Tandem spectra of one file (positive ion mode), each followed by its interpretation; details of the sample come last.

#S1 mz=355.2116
93.0704	5	C7H9+
97.1011	6	C7H13+
107.0856	76	C8H11+
121.1011	11	C9H13+
125.0963	9	C8H13O+
149.0964	15	C10H13O+
167.1069	100	C10H15O2+
171.1024	4
189.1121	10	C9H17O4+
Likely formula C19H30O6 ([M+H]+, ion C19H31O6+). Retention time: 4.3 min.

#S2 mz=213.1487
55.0548	19	C4H7+
57.0340	6	C3H5O+
67.0546	18	C5H7+
69.0702	61	C5H9+
79.0544	31	C6H7+
81.0701	41	C6H9+
83.0495	14	C5H7O+
83.0857	7	C6H11+
91.0544	5	C7H7+
93.0701	65	C7H9+
95.0856	18	C7H11+
97.0649	16	C6H9O+
97.1010	32	C7H13+
105.0702	5	C8H9+
107.0856	29	C8H11+
111.1170	11	C8H15+
119.0854	5	C9H11+ (C3H10O3 lost)
121.1013	100	C9H13+ (C3H8O3 lost)
125.0596	5	C7H9O2+ (C5H12O lost)
125.0963	6	C8H13O+ (C4H8O2 lost)
131.0857	18	C10H11+ (C2H10O3 lost)
139.1118	49	C9H15O+ (C3H6O2 lost)
149.0964	17	C10H13O+ (C2H8O2 lost)
155.0702	5	C8H11O3+ (C4H10 lost)
165.0548	6
167.0705	11
167.1063	6	C10H15O2+ (C2H6O lost)
195.1015	5
Composition C12H21O3+; not identified further. Retention time: 4.3 min.

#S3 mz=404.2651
55.0548	9	C4H7+
67.0548	9	C5H7+
79.0546	10	C6H7+
81.0704	8	C6H9+
83.0857	9	C6H11+
92.8587	5
97.1012	57	C7H13+
107.0855	15	C8H11+
109.1009	7	C8H13+
125.0961	71	C8H13O+
135.0806	7	C9H11O+
143.1067	11	C8H15O2+
153.0912	19	C9H13O2+
171.1017	35	C9H15O3+
189.1121	61	C9H17O4+
227.1288	27	C12H19O4+
277.1805	9	C17H25O3+
369.2274	100	C20H33O6+ (H2O + NH3 lost)
387.2385	26	C20H35O7+ (NH3 lost)
Likely formula C20H34O7 ([M+NH4]+, ion C20H38NO7+). Retention time: 4.8 min.

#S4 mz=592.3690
55.0548	17	C4H7+
67.0546	9	C5H7+
69.0339	4	C4H5O+
79.0544	8	C6H7+
81.0701	6	C6H9+
83.0857	16	C6H11+
93.0700	4	C7H9+
97.1012	71	C7H13+
107.0856	21	C8H11+
125.0962	100	C8H13O+
135.0803	10	C9H11O+
143.1068	10	C8H15O2+
153.0909	14	C9H13O2+
171.1016	28	C9H15O3+
189.1122	66	C9H17O4+
199.1329	4
227.1279	84	C12H19O4+
245.1384	24	C12H21O5+
369.2275	32	C20H33O6+
387.2378	42	C20H35O7+
397.2215	8
415.2335	19	C21H35O8+
539.3202	6
557.3334	3
Likely formula C29H50O11 ([M+NH4]+, ion C29H54NO11+). Retention time: 4.7 min.

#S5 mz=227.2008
55.0547	12	C4H7+
67.0546	12	C5H7+
69.0702	53	C5H9+
79.0545	14	C6H7+
81.0701	32	C6H9+
83.0857	36	C6H11+
85.0649	15	C5H9O+
93.0700	28	C7H9+
95.0856	75	C7H11+
97.1013	33	C7H13+
99.0807	18	C6H11O+
107.0856	42	C8H11+
109.1013	100	C8H13+
111.0805	12	C7H11O+
121.1013	54	C9H13+
123.0810	27	C8H11O+
123.1169	37	C9H15+
125.0962	39	C8H13O+
127.1120	15	C8H15O+
135.0804	11
135.1170	53
139.1115	12	C9H15O+ (C5H12O lost)
149.1325	46	C11H17+ (C3H10O2 lost)
151.1117	20
151.1483	50	C11H19+ (C3H8O2 lost)
153.1276	17	C10H17O+ (C4H10O lost)
191.1796	60	C14H23+ (2 H2O lost)
209.1537	24
Likely formula C14H26O2 ([M+H]+, ion C14H27O2+). Retention time: 4.8 min.

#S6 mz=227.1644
85.0650	3
95.0493	100	C6H7O+
99.0442	4
109.1012	5	C8H13+
123.0805	4
125.0962	4
151.1120	69	C10H15O+ (C3H8O2 lost)
209.1540	12	C13H21O2+ (H2O lost)
Composition C13H23O3+; not identified further. Retention time: 4.1 min.

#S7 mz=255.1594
55.0185	11	C3H3O+
67.0547	22	C5H7+
79.0545	10	C6H7+
81.0701	18	C6H9+
83.0494	28	C5H7O+
85.0650	8	C5H9O+
93.0700	22	C7H9+
95.0858	13	C7H11+
97.0651	14	C6H9O+
99.0808	9	C6H11O+
107.0857	19	C8H11+
109.1014	27	C8H13+
111.0442	100	C6H7O2+
111.0805	29	C7H11O+
119.0853	8	C9H11+
121.1012	20	C9H13+
131.0859	8	C10H11+
135.1169	49	C10H15+
145.1013	29	C11H13+
147.1175	8	C11H15+
149.0966	13	C10H13O+
153.1276	96	C10H17O+
163.1119	91	C11H15O+ (C3H8O3 lost)
173.0965	17	C12H13O+ (C2H10O3 lost)
181.1225	92	C11H17O2+ (C3H6O2 lost)
191.1068	74	C12H15O2+ (C2H8O2 lost)
209.1172	26	C12H17O3+ (C2H6O lost)
227.1278	57	C12H19O4+ (C2H4 lost)
Composition C14H23O4+; not identified further. Retention time: 4.1 min.

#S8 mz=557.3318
50.9673	5
55.0550	26	C4H7+
67.0549	16	C5H7+
69.0340	10	C4H5O+
69.0706	7	C5H9+
79.0549	8	C6H7+
81.0704	8	C6H9+
83.0861	23	C6H11+
91.8908	7
92.8711	5
93.0701	7	C7H9+
97.1013	89	C7H13+
107.0859	26	C8H11+
111.0807	6	C7H11O+
125.0963	100	C8H13O+
143.1071	10	C8H15O2+
153.0918	28	C9H13O2+
170.1026	6
171.1021	16	C9H15O3+
174.0872	7
189.1122	75	C9H17O4+
221.8476	6
227.1281	49	C12H19O4+
299.2403	6
313.2030	6
354.9050	6
369.2277	29	C20H33O6+
Composition C29H49O10+; not identified further. Retention time: 4.7 min.

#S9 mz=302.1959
57.0704	8	C4H9+
71.0859	9	C5H11+
81.0701	7	C6H9+
84.0446	34	C4H6NO+
85.1012	6	C6H13+
91.8931	3
95.0858	8	C7H11+
97.1012	6
102.0551	30	C4H8NO2+
129.0546	4
130.0501	100	C5H8NO3+
148.0606	86	C5H10NO4+
155.1430	6	C10H19O+
157.0847	3
225.1486	8
C15H27NO5, seen as [M+H]+. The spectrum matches Glu-C10:0, CCCCCCCCCC(=O)NC(CCC(=O)O)C(=O)O (MSI level 2). Retention time: 4.2 min.

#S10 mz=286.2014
62.8922	5
85.0288	5	C4H5O2+
86.0966	47	C5H12N+
93.0702	12	C7H9+
95.0494	7	C6H7O+
95.0857	45	C7H11+
104.9475	6
109.1016	27	C8H13+
119.0859	19	C9H11+
132.1020	34	C6H14NO2+
137.0964	20	C9H13O+
143.8648	6
155.1068	100	C9H15O2+
215.2506	5
257.2757	5
Composition C15H28NO4+; not identified further. Class: Carboxylic acids and derivatives. Retention time: 4.1 min.

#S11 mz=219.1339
62.0605	12	C2H8NO+
86.0966	100	C5H12N+
175.1448	12	C8H19N2O2+ (CO2 lost)
Composition C9H19N2O4+; not identified further. Class: Carboxylic acids and derivatives. Retention time: 4.3 min.

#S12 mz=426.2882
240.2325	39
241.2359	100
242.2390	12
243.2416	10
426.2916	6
Unknown. Retention time: 4.2 min.

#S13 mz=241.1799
58.0656	8
69.0701	9	C5H9+
71.0859	53	C5H11+
81.0701	18	C6H9+
83.0494	17	C5H7O+
83.0858	7	C6H11+
93.0696	8	C7H9+
95.0856	14	C7H11+
97.1014	6	C7H13+
99.0807	48	C6H11O+
107.0856	80	C8H11+
115.8621	7
115.8829	5
121.1014	17	C9H13+
123.0800	9	C8H11O+
125.0962	100	C8H13O+
143.1067	25	C8H15O2+ (C6H10O lost)
167.1077	9	C10H15O2+ (C4H10O lost)
172.9451	6
177.1285	6	C12H17O+ (C2H8O2 lost)
181.1585	6	C12H21O+ (C2H4O2 lost)
203.1278	11
241.1805	7	C14H25O3+ (precursor)
Composition C14H25O3+; not identified further. Retention time: 4.2 min.

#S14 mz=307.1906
55.0550	5	C4H7+
57.0705	9	C4H9+
67.0547	11	C5H7+
79.0545	7	C6H7+
81.0704	5	C6H9+
83.0859	4
85.0651	8	C5H9O+
93.0701	7	C7H9+
95.0859	5	C7H11+
97.0649	8	C6H9O+
107.0495	4	C7H7O+
107.0855	13	C8H11+
109.1012	8	C8H13+
123.0811	5	C8H11O+
125.0961	5	C8H13O+
135.0808	7	C9H11O+
149.0974	4
163.0756	34	C10H11O2+
163.1122	6	C11H15O+
165.0914	7	C10H13O2+
171.1021	11	C9H15O3+
175.1131	4
191.1071	13	C12H15O2+
205.1225	100	C13H17O2+
243.1748	5	C17H23O+ (CH2O2 + H2O lost)
271.1704	6	C18H23O2+ (2 H2O lost)
289.1807	47	C18H25O3+ (H2O lost)
307.1899	9	C18H27O4+ (precursor)
Composition C18H27O4+; not identified further. Retention time: 4.3 min.

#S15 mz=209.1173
55.0548	18	C4H7+
57.0704	18	C4H9+
67.0546	25	C5H7+
69.0703	19	C5H9+
71.0496	22	C4H7O+
79.0545	38	C6H7+
81.0702	46	C6H9+
83.0857	28
85.1014	21
93.0699	73	C7H9+
95.0855	97	C7H11+
99.0442	23
107.0492	19	C7H7O+
107.0856	76	C8H11+
109.1011	23	C8H13+
117.0701	20	C9H9+ (C3H8O3 lost)
119.0857	19	C9H11+ (C3H6O3 lost)
121.0646	22	C8H9O+ (C4H8O2 lost)
121.1013	44	C9H13+ (C3H4O3 lost)
123.0805	33	C8H11O+ (C4H6O2 lost)
125.0959	28
133.1013	23
135.1169	100	C10H15+ (C2H2O3 lost)
145.1012	59	C11H13+ (CH2O2 + H2O lost)
151.1119	18
153.1275	36	C10H17O+ (C2O2 lost)
163.1118	69	C11H15O+ (CH2O2 lost)
177.0549	17
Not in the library, but it fragments like Dihydroactinidiolide (CC1(C)CCCC2(C)OC(=O)C=C12) offset by +27.9949 = +CO. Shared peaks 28, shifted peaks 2. So [M+H]+ of C12H16O3. The link is tentative. Retention time: 4.6 min.

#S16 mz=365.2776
81.0702	2
95.0854	2
126.0527	51	C4H9NNaO2+
147.1167	2
240.2326	30	C15H30NO+
262.2144	45	C15H29NNaO+
307.2725	52	C17H36N2NaO+ (C2H2O2 lost)
307.3082	2
365.2778	100	C19H38N2NaO3+ (precursor)
[M+Na]+ of C19H38N2O3: Lauramidopropyl betaine, CCCCCCCCCCCC(=O)NCCC[N+](C)(C)CC(=O)[O-], or an isomer much like it. Class: Carboxylic acids and derivatives. Retention time: 4.2 min.
Possible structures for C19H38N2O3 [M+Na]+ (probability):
  0.94 Lauramidopropyl betaine, CCCCCCCCCCCC(=O)NCCC[N+](C)(C)CC(=O)[O-]
  0.06 something else

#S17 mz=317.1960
51.9591	4
55.0548	25	C4H7+
68.8877	5
69.0702	12	C5H9+
83.0858	76	C6H11+
93.0696	9	C7H9+
95.0489	6	C6H7O+
97.1013	20	C7H13+
101.0598	6	C5H9O2+
107.0854	9	C8H11+
111.0804	53	C7H11O+
123.0805	7	C8H11O+
125.0965	34	C8H13O+
129.0910	55	C7H13O2+
139.0754	10	C8H11O2+
143.1065	11	C8H15O2+
157.0863	40	C8H13O3+
163.0258	5
171.1015	11	C9H15O3+
175.0967	100	C8H15O4+
189.1127	18	C9H17O4+
302.2294	6
Likely formula C16H28O6 ([M+H]+, ion C16H29O6+). Retention time: 4.1 min.
Possible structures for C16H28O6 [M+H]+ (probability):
  0.14 O=C(O)CCCCCCCOC(=O)CCCCCCC(=O)O (in silico)
  0.04 CCC(CCCC(=O)O)COC(=O)CCCCCCC(=O)O (in silico)
  0.82 something else

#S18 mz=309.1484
91.0543	11	C7H7+
105.0700	20	C8H9+
107.0492	63	C7H7O+
117.0700	9	C9H9+
130.0415	10	C9H6O+•
131.0493	20	C9H7O+
131.0856	13	C10H11+
133.0649	59	C9H9O+
137.0598	87	C8H9O2+
147.0441	27	C9H7O2+
147.0805	24	C10H11O+
149.0599	11	C9H9O2+
157.0650	19	C11H9O+
157.1012	9	C12H13+
161.0600	42	C10H9O2+
162.0677	83	C10H10O2+•
163.0755	21	C10H11O2+
171.0804	11	C12H11O+
175.0757	12	C11H11O2+
185.0963	25	C13H13O+
207.0807	12	C15H11O+
229.0859	26	C14H13O3+ (C6H8 lost)
235.0755	53	C16H11O2+ (C4H10O lost)
249.1276	16	C18H17O+ (C2H4O2 lost)
255.1018	22	C16H15O3+ (C4H6 lost)
267.1018	26	C17H15O3+ (C3H6 lost)
277.1226	22	C19H17O2+ (CH4O lost)
309.1486	100	C20H21O3+ (precursor)
Composition C20H21O3+; not identified further. Retention time: 4.4 min.

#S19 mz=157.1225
55.0187	6	C3H3O+
55.0548	42	C4H7+
57.0343	7	C3H5O+
57.0704	10	C4H9+
67.0547	15	C5H7+ (C4H10O2 lost)
69.0342	6	C4H5O+ (C5H12O lost)
69.0703	100	C5H9+ (C4H8O2 lost)
71.0496	5	C4H7O+ (C5H10O lost)
71.0859	16	C5H11+ (C4H6O2 lost)
79.0545	25	C6H7+ (C3H10O2 lost)
81.0701	19	C6H9+ (C3H8O2 lost)
83.0494	53	C5H7O+ (C4H10O lost)
83.0858	10	C6H11+ (C3H6O2 lost)
87.0445	5	C4H7O2+ (C5H10 lost)
93.0700	40	C7H9+ (C2H8O2 lost)
95.0857	27	C7H11+ (C2H6O2 lost)
97.0650	33	C6H9O+ (C3H8O lost)
97.1014	36	C7H13+ (C2H4O2 lost)
99.0811	4
101.0602	4	C5H9O2+ (C4H8 lost)
111.0807	5	C7H11O+ (C2H6O lost)
111.1171	5	C8H15+ (CH2O2 lost)
113.1079	4
114.0917	4
121.1012	30	C9H13+ (2 H2O lost)
139.0757	5
139.1119	45	C9H15O+ (H2O lost)
157.1226	30	C9H17O2+ (precursor)
Likely formula C9H16O2 ([M+H]+, ion C9H17O2+). Class: Lactones. Retention time: 4.1 min.
Possible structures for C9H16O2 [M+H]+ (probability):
  0.07 Hept-trans-2-en-1-yl acetate, CCCCC=CCOC(C)=O
  0.06 hex-2-en-1-yl propanoate, CCCC=CCOC(=O)CC
  0.04 Delta-nonalactone, CCCCC1CCCC(=O)O1
  0.03 Allyl hexanoate, C=CCOC(=O)CCCCC
  0.80 something else

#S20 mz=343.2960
59.0496	3
67.0548	3
69.0702	3
81.0702	10	C6H9+
85.1016	3
95.0856	7	C7H11+
97.0650	4	C6H9O+
99.0808	3
105.0339	4	C7H5O+
109.0650	15	C7H9O+
109.1012	5	C8H13+
127.0751	3
135.1170	9	C10H15+
153.1273	4	C10H17O+
163.0755	7	C10H11O2+
217.1441	4
240.2080	4
240.2325	100	C15H30NO+
Composition C19H39N2O3+; not identified further. Class: Carboxylic acids and derivatives. Retention time: 4.5 min.

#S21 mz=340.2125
55.0548	8	C4H7+
57.0704	51	C4H9+
67.0547	9	C5H7+
81.0702	10	C6H9+
83.0857	10	C6H11+
85.0650	67	C5H9O+
85.1013	6	C6H13+
91.8906	10
93.0700	20	C7H9+
95.0857	9	C7H11+
107.0855	8	C8H11+
109.1016	13	C8H13+
140.1024	7
153.0914	19	C9H13O2+
171.1014	7	C9H15O3+
179.0707	23	C10H11O3+
179.1068	9	C11H15O2+
183.1752	12	C12H23O+
193.8976	5
195.1015	17	C11H15O3+
207.1015	13	C12H15O3+
219.1385	14	C14H19O2+
221.1176	91	C13H17O3+
233.8085	6
259.1687	34	C17H23O2+ (CH7NO3 lost)
287.1646	100	C18H23O3+ (2 H2O + NH3 lost)
305.1750	71	C18H25O4+ (H2O + NH3 lost)
323.1855	57	C18H27O5+ (NH3 lost)
Likely formula C18H26O5 ([M+NH4]+, ion C18H30NO5+). Retention time: 4.8 min.

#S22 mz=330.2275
57.0704	8	C4H9+
71.0859	8	C5H11+
81.0701	5	C6H9+
84.0445	35	C4H6NO+
85.1014	4	C6H13+
95.0855	9	C7H11+
102.0551	28	C4H8NO2+
109.1012	5	C8H13+
130.0500	100	C5H8NO3+
148.0605	95	C5H10NO4+
183.1012	3
183.1744	4	C12H23O+
[M+H]+, C17H31NO5, CCCCCCCCCCCC(=O)NC(CCC(=O)O)C(=O)O, glutamate dodecanoic acid [level 2] Branching and double-bond position are not determined by this spectrum. Retention time: 4.7 min.

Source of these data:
Species: Homo sapiens
MS platform: Q Exactive
Study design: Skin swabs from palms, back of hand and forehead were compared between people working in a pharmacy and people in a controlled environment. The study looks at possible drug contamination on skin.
This injection: material: skin swab
Study: Pharm vs Control Skin study
Accession: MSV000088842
